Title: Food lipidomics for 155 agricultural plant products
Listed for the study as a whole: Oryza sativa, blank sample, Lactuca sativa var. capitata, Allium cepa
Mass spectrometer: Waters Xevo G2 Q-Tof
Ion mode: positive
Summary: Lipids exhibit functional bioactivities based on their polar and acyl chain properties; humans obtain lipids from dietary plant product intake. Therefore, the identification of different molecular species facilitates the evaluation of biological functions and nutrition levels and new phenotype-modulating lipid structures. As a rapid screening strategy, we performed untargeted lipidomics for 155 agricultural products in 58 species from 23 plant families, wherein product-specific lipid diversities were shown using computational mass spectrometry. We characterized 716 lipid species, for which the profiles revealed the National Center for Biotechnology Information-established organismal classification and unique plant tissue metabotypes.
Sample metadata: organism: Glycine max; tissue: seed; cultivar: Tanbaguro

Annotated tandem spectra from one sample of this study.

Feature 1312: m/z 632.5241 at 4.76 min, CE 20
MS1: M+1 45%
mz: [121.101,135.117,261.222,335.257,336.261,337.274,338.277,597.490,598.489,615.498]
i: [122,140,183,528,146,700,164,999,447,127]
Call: Head-group and chain ions give diacylglycerol: DG 18:2_18:3, C39H66O5, [M+NH4]+.
Fragment ions: 121.101 C9H13+; 135.117 C10H15+; 261.222 C18H29O+; 335.257 C21H35O3+; 337.274 C21H37O3+; 597.490 C39H65O4+ (H2O + NH3 lost); 615.498 C39H67O5+ (NH3 lost)

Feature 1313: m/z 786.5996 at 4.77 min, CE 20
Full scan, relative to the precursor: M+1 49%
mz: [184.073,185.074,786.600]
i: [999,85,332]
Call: Composition C44H85NO8P+; not identified further. Confidence 0.99.
Fragment ions: 184.073 C5H15NO4P+; 786.600 C44H85NO8P+ (precursor)

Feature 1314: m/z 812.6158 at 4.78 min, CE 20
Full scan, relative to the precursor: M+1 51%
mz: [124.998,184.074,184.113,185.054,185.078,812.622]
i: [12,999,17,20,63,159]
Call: [M+H]+ of PC 38:3, C46H86NO8P (rule-based lipid annotation).
Fragment ions: 184.074 C5H15NO4P+; 812.622 C46H87NO8P+ (precursor)

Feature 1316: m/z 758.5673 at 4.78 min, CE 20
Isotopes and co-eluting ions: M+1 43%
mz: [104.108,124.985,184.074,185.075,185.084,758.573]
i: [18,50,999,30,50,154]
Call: PC 34:2, C42H80NO8P, [M+H]+; phosphatidylcholine by its class-specific fragments.
Fragment ions: 184.074 C5H15NO4P+; 758.573 C42H81NO8P+ (precursor)

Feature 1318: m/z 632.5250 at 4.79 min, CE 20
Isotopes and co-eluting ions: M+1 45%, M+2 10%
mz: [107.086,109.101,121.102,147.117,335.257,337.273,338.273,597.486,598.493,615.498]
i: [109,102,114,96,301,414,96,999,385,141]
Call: [M+NH4]+ of DG 18:2_18:3, C39H66O5 (rule-based lipid annotation).
Fragment ions: 107.086 C8H11+; 109.101 C8H13+; 121.102 C9H13+; 147.117 C11H15+; 335.257 C21H35O3+; 337.273 C21H37O3+; 597.486 C39H65O4+ (H2O + NH3 lost); 598.493 C39H66O4+•; 615.498 C39H67O5+ (NH3 lost)

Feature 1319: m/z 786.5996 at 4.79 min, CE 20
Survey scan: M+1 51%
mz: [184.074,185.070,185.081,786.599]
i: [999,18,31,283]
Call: Composition C44H85NO8P+; not identified further. Confidence 1.00.
Fragment ions: 184.074 C5H15NO4P+; 786.599 C44H85NO8P+ (precursor)

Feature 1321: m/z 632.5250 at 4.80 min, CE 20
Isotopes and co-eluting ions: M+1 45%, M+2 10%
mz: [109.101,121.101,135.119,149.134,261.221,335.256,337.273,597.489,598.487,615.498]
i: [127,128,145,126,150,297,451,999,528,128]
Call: Composition C39H70NO5+; not identified further. Confidence 1.00.
Fragment ions: 109.101 C8H13+; 121.101 C9H13+; 261.221 C18H29O+; 335.256 C21H35O3+; 337.273 C21H37O3+; 597.489 C39H65O4+ (H2O + NH3 lost); 598.487 C38H64NO4+ (CH6O lost); 615.498 C39H67O5+ (NH3 lost)

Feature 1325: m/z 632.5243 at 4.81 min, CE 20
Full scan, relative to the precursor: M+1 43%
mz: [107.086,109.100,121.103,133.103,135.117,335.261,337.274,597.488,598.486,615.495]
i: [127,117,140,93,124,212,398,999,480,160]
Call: Composition C39H70NO5+; not identified further. Confidence 1.00.
Fragment ions: 107.086 C8H11+; 109.100 C8H13+; 135.117 C10H15+; 335.261 C24H33N+•; 337.274 C21H37O3+; 597.488 C39H65O4+ (H2O + NH3 lost); 598.486 C38H64NO4+ (CH6O lost); 615.495 C39H67O5+ (NH3 lost)

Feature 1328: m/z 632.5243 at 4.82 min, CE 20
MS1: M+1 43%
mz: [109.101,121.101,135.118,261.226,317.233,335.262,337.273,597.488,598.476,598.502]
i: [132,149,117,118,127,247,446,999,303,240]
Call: Composition C39H70NO5+; not identified further. Likely class: Glycerolipids. Confidence 1.00.
Fragment ions: 109.101 C8H13+; 121.101 C9H13+; 317.233 C17H33O5+; 335.262 C24H33N+•; 337.273 C21H37O3+; 597.488 C39H65O4+ (H2O + NH3 lost)

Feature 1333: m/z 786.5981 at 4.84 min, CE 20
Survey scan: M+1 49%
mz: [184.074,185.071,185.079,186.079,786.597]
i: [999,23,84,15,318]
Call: Composition C44H85NO8P+; not identified further. Likely class: Glycerophospholipids. Confidence 1.00.
Fragment ions: 184.074 C5H15NO4P+; 786.597 C44H85NO8P+ (precursor)

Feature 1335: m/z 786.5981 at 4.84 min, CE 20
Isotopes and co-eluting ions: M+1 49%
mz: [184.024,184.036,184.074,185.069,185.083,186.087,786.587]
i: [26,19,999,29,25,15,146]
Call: phosphatidylcholine; PC 36:2; C44H84NO8P; [M+H]+.
Fragment ions: 184.074 C5H15NO4P+

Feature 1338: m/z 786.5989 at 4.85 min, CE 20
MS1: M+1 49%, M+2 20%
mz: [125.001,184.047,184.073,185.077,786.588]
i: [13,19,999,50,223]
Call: Composition C44H85NO8P+; not identified further. Confidence 1.00.
Fragment ions: 184.073 C5H15NO4P+

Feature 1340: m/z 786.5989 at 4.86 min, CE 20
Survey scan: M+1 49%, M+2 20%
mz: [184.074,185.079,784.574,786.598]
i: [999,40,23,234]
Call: Composition C44H85NO8P+; not identified further. Likely class: Glycerophospholipids. Confidence 0.91.
Fragment ions: 184.074 C5H15NO4P+; 786.598 C44H85NO8P+ (precursor)

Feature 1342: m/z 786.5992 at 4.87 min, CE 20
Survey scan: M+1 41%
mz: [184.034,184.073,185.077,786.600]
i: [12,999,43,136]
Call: Composition C44H85NO8P+; not identified further. Confidence 0.95.
Fragment ions: 184.073 C5H15NO4P+; 786.600 C44H85NO8P+ (precursor)

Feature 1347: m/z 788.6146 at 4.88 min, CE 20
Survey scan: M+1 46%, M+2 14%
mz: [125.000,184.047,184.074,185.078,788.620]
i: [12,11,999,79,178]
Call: Ion C44H87NO8P+, likely [M+H]+ of C44H86NO8P; structure open. Likely class: Glycerophospholipids. Confidence 0.99.
Fragment ions: 184.074 C5H15NO4P+; 788.620 C44H87NO8P+ (precursor)

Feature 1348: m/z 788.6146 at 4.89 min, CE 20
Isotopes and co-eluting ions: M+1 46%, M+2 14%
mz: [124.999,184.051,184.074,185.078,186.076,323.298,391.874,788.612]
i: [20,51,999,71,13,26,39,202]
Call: PC 36:1, C44H86NO8P, [M+H]+; phosphatidylcholine by its class-specific fragments.
Fragment ions: 184.074 C5H15NO4P+; 788.612 C44H87NO8P+ (precursor)

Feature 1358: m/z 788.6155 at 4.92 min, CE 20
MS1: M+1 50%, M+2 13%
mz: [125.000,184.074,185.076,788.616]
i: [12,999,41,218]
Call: Ion C44H87NO8P+, likely [M+H]+ of C44H86NO8P; structure open. Confidence 0.99.
Fragment ions: 184.074 C5H15NO4P+; 788.616 C44H87NO8P+ (precursor)

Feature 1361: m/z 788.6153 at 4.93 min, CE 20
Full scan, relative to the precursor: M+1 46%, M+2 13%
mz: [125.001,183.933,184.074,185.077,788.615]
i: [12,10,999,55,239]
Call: Ion C44H87NO8P+, likely [M+H]+ of C44H86NO8P; structure open. Confidence 0.99.
Fragment ions: 184.074 C5H15NO4P+; 788.615 C44H87NO8P+ (precursor)

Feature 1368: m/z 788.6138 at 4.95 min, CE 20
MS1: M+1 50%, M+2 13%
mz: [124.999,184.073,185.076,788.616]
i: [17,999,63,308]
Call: Ion C44H87NO8P+, likely [M+H]+ of C44H86NO8P; structure open. Confidence 0.99.
Fragment ions: 184.073 C5H15NO4P+; 788.616 C44H87NO8P+ (precursor)

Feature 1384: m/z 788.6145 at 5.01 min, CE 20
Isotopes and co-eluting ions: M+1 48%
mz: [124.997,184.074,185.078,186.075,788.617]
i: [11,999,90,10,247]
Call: Ion C44H87NO8P+, likely [M+H]+ of C44H86NO8P; structure open. Confidence 0.99.
Fragment ions: 184.074 C5H15NO4P+; 788.617 C44H87NO8P+ (precursor)

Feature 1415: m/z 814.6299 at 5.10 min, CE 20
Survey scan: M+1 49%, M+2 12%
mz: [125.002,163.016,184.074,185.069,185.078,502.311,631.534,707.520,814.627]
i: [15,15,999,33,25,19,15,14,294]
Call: phosphatidylcholine; PC 38:2; C46H88NO8P; [M+H]+. Only the total of carbons and double bonds is known.
Fragment ions: 184.074 C5H15NO4P+; 814.627 C46H89NO8P+ (precursor)

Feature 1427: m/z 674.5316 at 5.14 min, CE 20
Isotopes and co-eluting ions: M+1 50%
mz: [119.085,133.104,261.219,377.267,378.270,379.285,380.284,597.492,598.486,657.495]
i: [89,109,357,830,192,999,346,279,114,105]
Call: Composition C41H72NO6+; not identified further. Likely class: Glycerolipids. Confidence 1.00.
Fragment ions: 119.085 C9H11+; 377.267 C23H37O4+; 379.285 C23H39O4+; 598.486 C38H64NO4+ (C3H8O2 lost)

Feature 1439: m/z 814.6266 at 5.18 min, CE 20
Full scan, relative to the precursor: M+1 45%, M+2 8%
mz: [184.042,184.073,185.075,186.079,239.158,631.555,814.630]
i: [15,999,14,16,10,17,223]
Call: Level 3: PC 38:2 | C46H88NO8P | [M+H]+.
Fragment ions: 184.073 C5H15NO4P+; 814.630 C46H89NO8P+ (precursor)

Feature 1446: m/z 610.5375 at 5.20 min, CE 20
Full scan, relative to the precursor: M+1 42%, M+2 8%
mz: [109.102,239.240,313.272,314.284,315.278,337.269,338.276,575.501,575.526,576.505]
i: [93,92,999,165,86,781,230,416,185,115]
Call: Ion C37H72NO5+, likely [M+NH4]+ of C37H68O5; structure open. Confidence 0.95.
Fragment ions: 109.102 C8H13+; 313.272 C19H37O3+; 314.284 C22H36N+; 575.501 C37H67O4+ (H2O + NH3 lost); 575.526 C37H69NO3+•

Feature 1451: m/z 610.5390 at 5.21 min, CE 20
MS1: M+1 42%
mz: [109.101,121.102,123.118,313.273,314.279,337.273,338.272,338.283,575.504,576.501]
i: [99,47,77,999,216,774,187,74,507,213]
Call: Composition C37H72NO5+; not identified further. Confidence 1.00.
Fragment ions: 109.101 C8H13+; 121.102 C9H13+; 313.273 C19H37O3+; 337.273 C21H37O3+; 575.504 C37H67O4+ (H2O + NH3 lost); 576.501 C36H66NO4+ (CH6O lost)

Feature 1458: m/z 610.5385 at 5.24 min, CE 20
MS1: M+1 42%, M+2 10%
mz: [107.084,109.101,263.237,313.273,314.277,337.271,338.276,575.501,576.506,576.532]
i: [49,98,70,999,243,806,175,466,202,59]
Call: DG 16:0_18:2, C37H68O5, [M+NH4]+; diacylglycerol by its class-specific fragments.
Fragment ions: 109.101 C8H13+; 263.237 C18H31O+; 313.273 C19H37O3+; 575.501 C37H67O4+ (H2O + NH3 lost)

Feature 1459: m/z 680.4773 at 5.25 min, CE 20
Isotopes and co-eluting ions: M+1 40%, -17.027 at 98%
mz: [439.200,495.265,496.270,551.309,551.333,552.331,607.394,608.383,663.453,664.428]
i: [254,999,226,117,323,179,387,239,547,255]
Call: Composition C42H67NO4P+; not identified further. Confidence 0.94.
Fragment ions: 495.265 C30H40O4P+; 607.394 C38H56O4P+ (C4H11N lost); 608.383 C37H55NO4P+ (C5H12 lost); 663.453 C42H64O4P+ (NH3 lost)

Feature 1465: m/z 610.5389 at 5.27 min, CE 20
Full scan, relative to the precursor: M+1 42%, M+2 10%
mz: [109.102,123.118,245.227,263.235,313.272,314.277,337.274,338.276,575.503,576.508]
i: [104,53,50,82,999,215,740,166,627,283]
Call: [M+NH4]+ of DG 16:0_18:2, C37H68O5 (rule-based lipid annotation).
Fragment ions: 109.102 C8H13+; 123.118 C9H15+; 245.227 C18H29+; 313.272 C19H37O3+; 337.274 C21H37O3+; 575.503 C37H67O4+ (H2O + NH3 lost)

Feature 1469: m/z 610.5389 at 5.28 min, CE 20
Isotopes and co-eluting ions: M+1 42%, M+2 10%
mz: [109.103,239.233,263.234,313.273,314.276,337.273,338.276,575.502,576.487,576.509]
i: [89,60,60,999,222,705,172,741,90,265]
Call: Lipid: DG 16:0_18:2 (C37H68O5, [M+NH4]+).
Fragment ions: 313.273 C19H37O3+; 337.273 C21H37O3+; 575.502 C37H67O4+ (H2O + NH3 lost); 576.509 C37H68O4+•

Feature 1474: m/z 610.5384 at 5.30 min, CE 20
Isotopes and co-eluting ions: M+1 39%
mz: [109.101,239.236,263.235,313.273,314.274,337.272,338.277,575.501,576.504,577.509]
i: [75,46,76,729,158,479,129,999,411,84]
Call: Fragments are those of a diacylglycerol. Mass fits DG 16:0_18:2, C37H68O5, as [M+NH4]+.
Fragment ions: 109.101 C8H13+; 239.236 C16H31O+; 313.273 C19H37O3+; 337.272 C21H37O3+; 575.501 C37H67O4+ (H2O + NH3 lost)

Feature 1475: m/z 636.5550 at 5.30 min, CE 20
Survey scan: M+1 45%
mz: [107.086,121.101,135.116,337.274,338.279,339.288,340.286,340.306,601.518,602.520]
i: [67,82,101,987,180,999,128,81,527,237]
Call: Level 3: DG 18:1_18:2 | C39H70O5 | [M+NH4]+.
Fragment ions: 107.086 C8H11+; 121.101 C9H13+; 135.116 C10H15+; 337.274 C21H37O3+; 339.288 C21H39O3+; 340.286 C20H38NO3+; 601.518 C39H69O4+ (H2O + NH3 lost)

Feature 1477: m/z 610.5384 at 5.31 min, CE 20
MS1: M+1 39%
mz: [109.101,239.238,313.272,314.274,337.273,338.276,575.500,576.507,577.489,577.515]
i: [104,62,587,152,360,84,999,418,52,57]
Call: DG 16:0_18:2, C37H68O5, [M+NH4]+; diacylglycerol by its class-specific fragments.
Fragment ions: 109.101 C8H13+; 239.238 C16H31O+; 313.272 C19H37O3+; 337.273 C21H37O3+; 575.500 C37H67O4+ (H2O + NH3 lost)

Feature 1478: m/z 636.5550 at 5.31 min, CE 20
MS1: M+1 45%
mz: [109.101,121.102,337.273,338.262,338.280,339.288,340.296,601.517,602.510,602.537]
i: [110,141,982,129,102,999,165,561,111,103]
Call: Lipid: DG 18:1_18:2 (C39H70O5, [M+NH4]+).
Fragment ions: 109.101 C8H13+; 121.102 C9H13+; 337.273 C21H37O3+; 338.262 C24H34O+•; 339.288 C21H39O3+; 601.517 C39H69O4+ (H2O + NH3 lost)

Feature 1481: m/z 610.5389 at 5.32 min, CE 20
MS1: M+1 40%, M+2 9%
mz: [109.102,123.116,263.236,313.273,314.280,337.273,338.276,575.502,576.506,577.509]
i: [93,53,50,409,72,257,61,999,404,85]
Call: Level 3: DG 16:0_18:2 | C37H68O5 | [M+NH4]+.
Fragment ions: 123.116 C9H15+; 263.236 C18H31O+; 313.273 C19H37O3+; 337.273 C21H37O3+; 575.502 C37H67O4+ (H2O + NH3 lost)

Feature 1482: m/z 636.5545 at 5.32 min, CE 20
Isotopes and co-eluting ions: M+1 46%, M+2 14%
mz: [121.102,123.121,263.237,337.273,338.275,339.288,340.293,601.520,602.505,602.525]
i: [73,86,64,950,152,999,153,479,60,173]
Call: Head-group and chain ions give diacylglycerol: DG 18:1_18:2, C39H70O5, [M+NH4]+. Chain lengths come from the fragments; sn-positions and double-bond positions are open.
Fragment ions: 121.102 C9H13+; 263.237 C18H31O+; 337.273 C21H37O3+; 339.288 C21H39O3+; 601.520 C39H69O4+ (H2O + NH3 lost)

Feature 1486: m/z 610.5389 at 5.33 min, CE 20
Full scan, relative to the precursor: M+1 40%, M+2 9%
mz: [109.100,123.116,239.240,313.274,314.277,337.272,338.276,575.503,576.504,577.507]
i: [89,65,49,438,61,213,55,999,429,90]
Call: [M+NH4]+ of DG 16:0_18:2, C37H68O5 (rule-based lipid annotation).
Fragment ions: 109.100 C8H13+; 123.116 C9H15+; 313.274 C19H37O3+; 337.272 C21H37O3+; 575.503 C37H67O4+ (H2O + NH3 lost)

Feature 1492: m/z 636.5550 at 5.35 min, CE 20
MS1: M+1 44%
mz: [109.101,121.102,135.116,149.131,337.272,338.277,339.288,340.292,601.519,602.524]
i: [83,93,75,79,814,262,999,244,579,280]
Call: DG 18:1_18:2, C39H70O5, [M+NH4]+; diacylglycerol by its class-specific fragments.
Fragment ions: 109.101 C8H13+; 121.102 C9H13+; 135.116 C10H15+; 337.272 C21H37O3+; 339.288 C21H39O3+; 601.519 C39H69O4+ (H2O + NH3 lost)

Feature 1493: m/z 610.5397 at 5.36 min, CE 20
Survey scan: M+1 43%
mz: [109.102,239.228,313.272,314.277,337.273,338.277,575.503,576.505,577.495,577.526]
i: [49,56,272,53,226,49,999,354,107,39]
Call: Lipid: DG 16:0_18:2 (C37H68O5, [M+NH4]+).
Fragment ions: 337.273 C21H37O3+; 575.503 C37H67O4+ (H2O + NH3 lost)
